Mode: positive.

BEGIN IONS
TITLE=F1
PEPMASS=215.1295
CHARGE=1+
103.0553 1 C8H7+
108.0701 2
110.0723 4 C5H8N3+
132.0798 2 C9H10N+ loss of C3H5N3
133.0775 5 C8H9N2+ loss of C4H6N2
134.0767 1
157.0801 1
158.0788 5
173.1079 13 C11H13N2+ loss of CH2N2
174.1084 3
175.1041 1
198.1033 4 C12H12N3+ loss of NH3
199.1079 2
215.1295 100 C12H15N4+ precursor
END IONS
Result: C12H15N4+; most likely C12H14N4 as [M+H]+. No structure assigned. Confidence 0.93. RT 2.7 min.

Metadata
Sample origin: Cutibacterium acnes
Instrument: maXis
Study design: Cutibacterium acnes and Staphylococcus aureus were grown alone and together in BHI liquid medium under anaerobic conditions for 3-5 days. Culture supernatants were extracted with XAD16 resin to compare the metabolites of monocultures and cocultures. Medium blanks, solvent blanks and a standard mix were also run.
Run details: strain: KPA171202; treatment: monoculture; method: C18 reversed phase, ESI positive, maXis Q-TOF; medium: BHI liquid medium; material: culture supernatant XAD16 extract; setting: anaerobic culture
Project: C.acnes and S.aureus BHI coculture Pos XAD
